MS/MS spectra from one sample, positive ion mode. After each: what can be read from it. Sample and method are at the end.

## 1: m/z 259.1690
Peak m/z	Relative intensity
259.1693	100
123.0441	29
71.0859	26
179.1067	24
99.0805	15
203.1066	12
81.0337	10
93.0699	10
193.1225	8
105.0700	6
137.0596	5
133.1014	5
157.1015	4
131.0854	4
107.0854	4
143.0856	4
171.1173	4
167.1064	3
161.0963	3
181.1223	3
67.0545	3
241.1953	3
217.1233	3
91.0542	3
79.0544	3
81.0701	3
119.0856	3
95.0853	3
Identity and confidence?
The ion is C17H23O2+. Retention 339 s.
Peaks:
m/z 67.0545 C5H7+ (C12H16O2 lost)
m/z 71.0859 C5H11+ (C12H12O2 lost)
m/z 79.0544 C6H7+ (C11H16O2 lost)
m/z 81.0337 C5H5O+ (C12H18O lost)
m/z 81.0701 C6H9+ (C11H14O2 lost)
m/z 91.0542 C7H7+ (C10H16O2 lost)
m/z 93.0699 C7H9+ (C10H14O2 lost)
m/z 95.0853 C7H11+ (C10H12O2 lost)
m/z 99.0805 C6H11O+ (C11H12O lost)
m/z 105.0700 C8H9+ (C9H14O2 lost)
m/z 107.0854 C8H11+ (C9H12O2 lost)
m/z 119.0856 C9H11+ (C8H12O2 lost)
m/z 123.0441 C7H7O2+ (C10H16 lost)
m/z 131.0854 C10H11+ (C7H12O2 lost)
m/z 137.0596 C8H9O2+ (C9H14 lost)
m/z 143.0856 C11H11+ (C6H12O2 lost)
m/z 157.1015 C12H13+ (C5H10O2 lost)
m/z 161.0963 C11H13O+ (C6H10O lost)
m/z 167.1064 C10H15O2+ (C7H8 lost)
m/z 171.1173 C13H15+ (C4H8O2 lost)
m/z 179.1067 C11H15O2+ (C6H8 lost)
m/z 181.1223 C11H17O2+ (C6H6 lost)
m/z 193.1225 C12H17O2+ (C5H6 lost)
m/z 203.1066 C13H15O2+ (C4H8 lost)
m/z 217.1233 C14H17O2+ (C3H6 lost)
m/z 259.1693 C17H23O2+ precursor

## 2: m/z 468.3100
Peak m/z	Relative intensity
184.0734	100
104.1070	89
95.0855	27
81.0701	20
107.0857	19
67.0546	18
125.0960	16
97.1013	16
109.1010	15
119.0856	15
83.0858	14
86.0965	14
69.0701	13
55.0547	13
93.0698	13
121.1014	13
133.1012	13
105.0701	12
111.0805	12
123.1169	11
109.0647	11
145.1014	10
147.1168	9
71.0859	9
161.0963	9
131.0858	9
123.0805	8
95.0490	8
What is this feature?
Lipid: LPC 14:0 (C22H46NO7P, [M+H]+). Branching and the place of the chain on the backbone are not determined. Retention 340 s.
Peaks:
m/z 55.0547 C4H7+
m/z 67.0546 C5H7+
m/z 69.0701 C5H9+
m/z 71.0859 C5H11+
m/z 81.0701 C6H9+
m/z 83.0858 C6H11+
m/z 86.0965 C5H12N+
m/z 93.0698 C7H9+
m/z 95.0490 C6H7O+
m/z 95.0855 C7H11+
m/z 97.1013 C7H13+
m/z 104.1070 C5H14NO+
m/z 105.0701 C8H9+
m/z 107.0857 C8H11+
m/z 109.0647 C7H9O+
m/z 109.1010 C8H13+
m/z 111.0805 C7H11O+
m/z 119.0856 C9H11+
m/z 123.0805 C8H11O+
m/z 123.1169 C9H15+
m/z 131.0858 C10H11+
m/z 145.1014 C11H13+
m/z 147.1168 C11H15+
m/z 161.0963 C11H13O+
m/z 184.0734 C5H15NO4P+

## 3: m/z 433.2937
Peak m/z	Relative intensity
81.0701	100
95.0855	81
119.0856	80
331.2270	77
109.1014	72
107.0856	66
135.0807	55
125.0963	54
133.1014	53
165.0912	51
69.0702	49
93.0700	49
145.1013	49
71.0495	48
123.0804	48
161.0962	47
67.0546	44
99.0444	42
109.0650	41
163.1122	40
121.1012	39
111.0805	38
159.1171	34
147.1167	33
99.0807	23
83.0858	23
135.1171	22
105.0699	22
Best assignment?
The ion is C26H41O5+. Retention 332 s.
Peaks:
m/z 67.0546 C5H7+
m/z 69.0702 C5H9+
m/z 71.0495 C4H7O+
m/z 81.0701 C6H9+
m/z 83.0858 C6H11+
m/z 93.0700 C7H9+
m/z 95.0855 C7H11+
m/z 99.0444 C5H7O2+
m/z 99.0807 C6H11O+
m/z 105.0699 C8H9+
m/z 107.0856 C8H11+
m/z 109.0650 C7H9O+
m/z 109.1014 C8H13+
m/z 111.0805 C7H11O+
m/z 119.0856 C9H11+
m/z 123.0804 C8H11O+
m/z 135.0807 C9H11O+
m/z 135.1171 C10H15+
m/z 145.1013 C11H13+
m/z 147.1167 C11H15+
m/z 159.1171 C12H15+
m/z 161.0962 C11H13O+
m/z 163.1122 C11H15O+
m/z 165.0912 C10H13O2+
m/z 331.2270 C21H31O3+ (C5H10O2 lost)

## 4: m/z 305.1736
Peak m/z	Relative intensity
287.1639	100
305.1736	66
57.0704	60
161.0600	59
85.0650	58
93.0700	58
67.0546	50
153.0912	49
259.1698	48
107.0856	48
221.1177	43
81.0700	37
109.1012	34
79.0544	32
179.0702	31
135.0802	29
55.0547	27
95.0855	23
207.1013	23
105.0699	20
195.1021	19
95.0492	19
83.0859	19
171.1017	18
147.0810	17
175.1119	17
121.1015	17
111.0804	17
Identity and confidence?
Best ion formula, uncertain: C18H25O4+. Retention 335 s.
Peaks:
m/z 55.0547 C4H7+
m/z 57.0704 C4H9+
m/z 67.0546 C5H7+
m/z 79.0544 C6H7+
m/z 81.0700 C6H9+
m/z 83.0859 C6H11+
m/z 85.0650 C5H9O+
m/z 93.0700 C7H9+
m/z 95.0492 C6H7O+
m/z 95.0855 C7H11+
m/z 105.0699 C8H9+
m/z 107.0856 C8H11+ (C10H14O4 lost)
m/z 109.1012 C8H13+ (C10H12O4 lost)
m/z 111.0804 C7H11O+ (C11H14O3 lost)
m/z 135.0802 C9H11O+ (C9H14O3 lost)
m/z 147.0810 C10H11O+ (C8H14O3 lost)
m/z 153.0912 C9H13O2+ (C9H12O2 lost)
m/z 161.0600 C10H9O2+ (C8H16O2 lost)
m/z 171.1017 C9H15O3+ (C9H10O lost)
m/z 175.1119 C12H15O+ (C6H10O3 lost)
m/z 179.0702 C10H11O3+ (C8H14O lost)
m/z 195.1021 C11H15O3+ (C7H10O lost)
m/z 207.1013 C12H15O3+ (C6H10O lost)
m/z 221.1177 C13H17O3+ (C5H8O lost)
m/z 259.1698 C17H23O2+ (CH2O2 lost)
m/z 287.1639 C18H23O3+ (H2O lost)
m/z 305.1736 C18H25O4+ precursor

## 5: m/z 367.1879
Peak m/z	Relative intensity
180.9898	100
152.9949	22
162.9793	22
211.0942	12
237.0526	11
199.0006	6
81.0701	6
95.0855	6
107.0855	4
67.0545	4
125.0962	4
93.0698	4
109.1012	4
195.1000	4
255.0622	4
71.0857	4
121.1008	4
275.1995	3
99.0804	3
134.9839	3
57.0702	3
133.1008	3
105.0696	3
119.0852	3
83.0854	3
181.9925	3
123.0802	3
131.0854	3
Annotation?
C16H32O7P+; most likely C16H31O7P as [M+H]+. No structure assigned. Retention 332 s.
Peaks:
m/z 67.0545 C5H7+
m/z 81.0701 C6H9+
m/z 95.0855 C7H11+
m/z 107.0855 C8H11+
m/z 152.9949 C3H6O5P+
m/z 162.9793 C4H4O5P+
m/z 180.9898 C4H6O6P+ (C12H26O lost)
m/z 199.0006 C4H8O7P+ (C12H24 lost)
m/z 237.0526 C8H14O6P+ (C8H18O lost)

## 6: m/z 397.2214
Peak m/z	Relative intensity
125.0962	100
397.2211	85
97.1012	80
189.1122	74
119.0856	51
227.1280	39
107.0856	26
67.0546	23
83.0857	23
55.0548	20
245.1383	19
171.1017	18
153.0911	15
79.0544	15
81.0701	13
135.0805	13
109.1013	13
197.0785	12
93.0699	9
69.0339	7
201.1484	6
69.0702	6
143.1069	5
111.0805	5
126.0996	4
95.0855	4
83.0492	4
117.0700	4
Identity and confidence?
Best ion formula, uncertain: C21H33O7+. This ion alone may not settle the call. Retention 333 s.
Peaks:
m/z 55.0548 C4H7+
m/z 67.0546 C5H7+
m/z 69.0339 C4H5O+
m/z 69.0702 C5H9+
m/z 79.0544 C6H7+
m/z 81.0701 C6H9+
m/z 83.0857 C6H11+
m/z 93.0699 C7H9+
m/z 97.1012 C7H13+
m/z 107.0856 C8H11+
m/z 109.1013 C8H13+
m/z 111.0805 C7H11O+
m/z 119.0856 C9H11+
m/z 135.0805 C9H11O+
m/z 143.1069 C8H15O2+
m/z 153.0911 C9H13O2+
m/z 171.1017 C9H15O3+
m/z 189.1122 C9H17O4+
m/z 201.1484 C11H21O3+ (C10H12O4 lost)
m/z 227.1280 C12H19O4+ (C9H14O3 lost)
m/z 245.1383 C12H21O5+ (C9H12O2 lost)
m/z 397.2211 C21H33O7+ precursor

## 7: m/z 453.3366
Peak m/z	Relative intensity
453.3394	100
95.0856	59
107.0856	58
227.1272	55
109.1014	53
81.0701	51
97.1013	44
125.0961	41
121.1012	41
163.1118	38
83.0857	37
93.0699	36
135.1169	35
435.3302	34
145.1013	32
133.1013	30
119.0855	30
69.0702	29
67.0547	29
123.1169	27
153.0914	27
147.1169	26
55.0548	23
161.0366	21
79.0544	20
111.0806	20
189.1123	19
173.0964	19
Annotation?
The ion is C30H45O3+. Retention 333 s.
Peaks:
m/z 55.0548 C4H7+
m/z 67.0547 C5H7+
m/z 69.0702 C5H9+
m/z 79.0544 C6H7+
m/z 81.0701 C6H9+
m/z 83.0857 C6H11+
m/z 93.0699 C7H9+
m/z 95.0856 C7H11+
m/z 97.1013 C7H13+
m/z 107.0856 C8H11+
m/z 109.1014 C8H13+
m/z 111.0806 C7H11O+
m/z 119.0855 C9H11+
m/z 123.1169 C9H15+
m/z 135.1169 C10H15+
m/z 145.1013 C11H13+
m/z 147.1169 C11H15+
m/z 153.0914 C9H13O2+
m/z 163.1118 C11H15O+
m/z 173.0964 C12H13O+
m/z 453.3394 C30H45O3+ precursor

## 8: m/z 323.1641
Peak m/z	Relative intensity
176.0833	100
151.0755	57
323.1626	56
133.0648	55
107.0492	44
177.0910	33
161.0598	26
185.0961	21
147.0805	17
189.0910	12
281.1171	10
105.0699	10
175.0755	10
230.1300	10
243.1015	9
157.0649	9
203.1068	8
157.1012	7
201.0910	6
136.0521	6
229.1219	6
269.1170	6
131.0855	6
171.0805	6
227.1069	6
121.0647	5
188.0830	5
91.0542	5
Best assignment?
Formula only (level 4): ion C21H23O3+; adduct uncertain. Retention 339 s.
Peaks:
m/z 91.0542 C7H7+
m/z 105.0699 C8H9+
m/z 107.0492 C7H7O+
m/z 121.0647 C8H9O+
m/z 131.0855 C10H11+ (C11H12O3 lost)
m/z 133.0648 C9H9O+ (C12H14O2 lost)
m/z 147.0805 C10H11O+ (C11H12O2 lost)
m/z 151.0755 C9H11O2+ (C12H12O lost)
m/z 157.0649 C11H9O+ (C10H14O2 lost)
m/z 157.1012 C12H13+ (C9H10O3 lost)
m/z 161.0598 C10H9O2+ (C11H14O lost)
m/z 171.0805 C12H11O+ (C9H12O2 lost)
m/z 175.0755 C11H11O2+ (C10H12O lost)
m/z 176.0833 C11H12O2+•
m/z 177.0910 C11H13O2+ (C10H10O lost)
m/z 185.0961 C13H13O+ (C8H10O2 lost)
m/z 189.0910 C12H13O2+ (C9H10O lost)
m/z 201.0910 C13H13O2+ (C8H10O lost)
m/z 203.1068 C13H15O2+ (C8H8O lost)
m/z 227.1069 C15H15O2+ (C6H8O lost)
m/z 229.1219 C15H17O2+ (C6H6O lost)
m/z 230.1300 C15H18O2+•
m/z 243.1015 C15H15O3+ (C6H8 lost)
m/z 269.1170 C17H17O3+ (C4H6 lost)
m/z 281.1171 C18H17O3+ (C3H6 lost)
m/z 323.1626 C21H23O3+ precursor

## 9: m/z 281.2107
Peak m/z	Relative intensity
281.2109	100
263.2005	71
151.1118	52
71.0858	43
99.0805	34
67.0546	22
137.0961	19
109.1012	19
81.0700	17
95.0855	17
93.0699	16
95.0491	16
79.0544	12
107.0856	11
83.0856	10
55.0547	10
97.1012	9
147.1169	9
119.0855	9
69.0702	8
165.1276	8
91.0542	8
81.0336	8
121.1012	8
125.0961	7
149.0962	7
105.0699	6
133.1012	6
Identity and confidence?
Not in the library, but it fragments like FA 18:3;O offset by -14.0157 = -CH2. 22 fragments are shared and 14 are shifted. Likely C17H28O3, observed as [M+H]+. Reads as one CH2 fewer (demethylated form or lower homolog). Treat the relationship as a lead only. Retention 339 s.
Peaks:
m/z 55.0547 C4H7+
m/z 67.0546 C5H7+
m/z 69.0702 C5H9+
m/z 71.0858 C5H11+
m/z 79.0544 C6H7+
m/z 81.0336 C5H5O+
m/z 81.0700 C6H9+
m/z 83.0856 C6H11+ (C11H18O3 lost)
m/z 91.0542 C7H7+ (C10H22O3 lost)
m/z 93.0699 C7H9+ (C10H20O3 lost)
m/z 95.0491 C6H7O+ (C11H22O2 lost)
m/z 95.0855 C7H11+ (C10H18O3 lost)
m/z 97.1012 C7H13+ (C10H16O3 lost)
m/z 99.0805 C6H11O+ (C11H18O2 lost)
m/z 105.0699 C8H9+ (C9H20O3 lost)
m/z 107.0856 C8H11+ (C9H18O3 lost)
m/z 109.1012 C8H13+ (C9H16O3 lost)
m/z 119.0855 C9H11+ (C8H18O3 lost)
m/z 137.0961 C9H13O+ (C8H16O2 lost)
m/z 147.1169 C11H15+ (C6H14O3 lost)
m/z 149.0962 C10H13O+ (C7H16O2 lost)
m/z 151.1118 C10H15O+ (C7H14O2 lost)
m/z 165.1276 C11H17O+ (C6H12O2 lost)
m/z 263.2005 C17H27O2+ (H2O lost)
m/z 281.2109 C17H29O3+ precursor

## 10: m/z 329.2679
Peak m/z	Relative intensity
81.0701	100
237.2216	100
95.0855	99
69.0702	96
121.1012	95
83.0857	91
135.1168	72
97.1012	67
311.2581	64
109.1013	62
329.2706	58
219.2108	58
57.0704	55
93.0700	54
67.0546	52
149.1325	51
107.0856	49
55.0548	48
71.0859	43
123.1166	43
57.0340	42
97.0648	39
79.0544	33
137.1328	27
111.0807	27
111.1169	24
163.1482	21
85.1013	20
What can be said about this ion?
[M+H]+ of MG 16:1, C19H36O4. Retention 337 s.
Peaks:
m/z 55.0548 C4H7+
m/z 57.0340 C3H5O+
m/z 57.0704 C4H9+
m/z 67.0546 C5H7+
m/z 69.0702 C5H9+
m/z 71.0859 C5H11+
m/z 79.0544 C6H7+
m/z 81.0701 C6H9+
m/z 83.0857 C6H11+
m/z 85.1013 C6H13+
m/z 93.0700 C7H9+
m/z 95.0855 C7H11+
m/z 97.0648 C6H9O+
m/z 97.1012 C7H13+
m/z 107.0856 C8H11+
m/z 109.1013 C8H13+
m/z 111.0807 C7H11O+
m/z 111.1169 C8H15+
m/z 123.1166 C9H15+
m/z 135.1168 C10H15+ (C9H22O4 lost)
m/z 137.1328 C10H17+ (C9H20O4 lost)
m/z 149.1325 C11H17+ (C8H20O4 lost)
m/z 163.1482 C12H19+ (C7H18O4 lost)
m/z 219.2108 C16H27+ (C3H10O4 lost)
m/z 237.2216 C16H29O+ (C3H8O3 lost)
m/z 311.2581 C19H35O3+ (H2O lost)
m/z 329.2706 C19H37O4+ precursor

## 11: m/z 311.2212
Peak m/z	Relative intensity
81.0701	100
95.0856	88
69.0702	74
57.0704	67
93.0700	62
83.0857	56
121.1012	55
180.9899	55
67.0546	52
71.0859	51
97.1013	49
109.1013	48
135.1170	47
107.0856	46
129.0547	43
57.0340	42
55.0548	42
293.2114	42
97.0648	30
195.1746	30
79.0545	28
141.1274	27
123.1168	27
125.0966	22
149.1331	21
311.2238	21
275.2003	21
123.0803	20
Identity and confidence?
The ion is C18H31O4+. Retention 337 s.
Peaks:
m/z 55.0548 C4H7+
m/z 57.0340 C3H5O+
m/z 57.0704 C4H9+
m/z 67.0546 C5H7+
m/z 69.0702 C5H9+
m/z 71.0859 C5H11+
m/z 79.0545 C6H7+
m/z 81.0701 C6H9+
m/z 83.0857 C6H11+
m/z 93.0700 C7H9+
m/z 95.0856 C7H11+
m/z 97.0648 C6H9O+
m/z 97.1013 C7H13+
m/z 107.0856 C8H11+
m/z 109.1013 C8H13+
m/z 123.0803 C8H11O+ (C10H20O3 lost)
m/z 123.1168 C9H15+ (C9H16O4 lost)
m/z 129.0547 C6H9O3+ (C12H22O lost)
m/z 135.1170 C10H15+ (C8H16O4 lost)
m/z 141.1274 C9H17O+ (C9H14O3 lost)
m/z 149.1331 C11H17+ (C7H14O4 lost)
m/z 195.1746 C13H23O+ (C5H8O3 lost)
m/z 275.2003 C18H27O2+ (2 H2O lost)
m/z 293.2114 C18H29O3+ (H2O lost)
m/z 311.2238 C18H31O4+ precursor

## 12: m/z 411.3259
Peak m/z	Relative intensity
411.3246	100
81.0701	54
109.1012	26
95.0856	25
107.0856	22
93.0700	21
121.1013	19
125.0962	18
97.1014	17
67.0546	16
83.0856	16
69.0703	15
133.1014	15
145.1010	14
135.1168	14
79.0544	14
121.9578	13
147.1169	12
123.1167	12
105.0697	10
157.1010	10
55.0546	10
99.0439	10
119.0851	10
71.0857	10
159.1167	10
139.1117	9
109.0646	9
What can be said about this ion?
The ion is C28H43O2+. Retention 341 s.
Peaks:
m/z 55.0546 C4H7+
m/z 67.0546 C5H7+
m/z 69.0703 C5H9+
m/z 71.0857 C5H11+
m/z 79.0544 C6H7+
m/z 81.0701 C6H9+
m/z 83.0856 C6H11+
m/z 93.0700 C7H9+
m/z 95.0856 C7H11+
m/z 97.1014 C7H13+
m/z 99.0439 C5H7O2+
m/z 105.0697 C8H9+
m/z 107.0856 C8H11+
m/z 109.0646 C7H9O+
m/z 109.1012 C8H13+
m/z 119.0851 C9H11+
m/z 123.1167 C9H15+
m/z 135.1168 C10H15+
m/z 139.1117 C9H15O+
m/z 145.1010 C11H13+
m/z 147.1169 C11H15+
m/z 157.1010 C12H13+
m/z 159.1167 C12H15+
m/z 411.3246 C28H43O2+ precursor

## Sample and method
Organism or sample type: Homo sapiens
Instrument: Q Exactive
Study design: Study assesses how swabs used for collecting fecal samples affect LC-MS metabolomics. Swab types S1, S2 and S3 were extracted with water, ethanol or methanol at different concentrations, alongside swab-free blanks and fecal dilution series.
Material: feces
Extract: 90% methanol
Method: C18 RP-UHPLC Q Exactive positive
Swab type: S3
Data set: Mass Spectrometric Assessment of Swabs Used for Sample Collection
Tags: Swab, metabolomics, GNPS, feces
Accession: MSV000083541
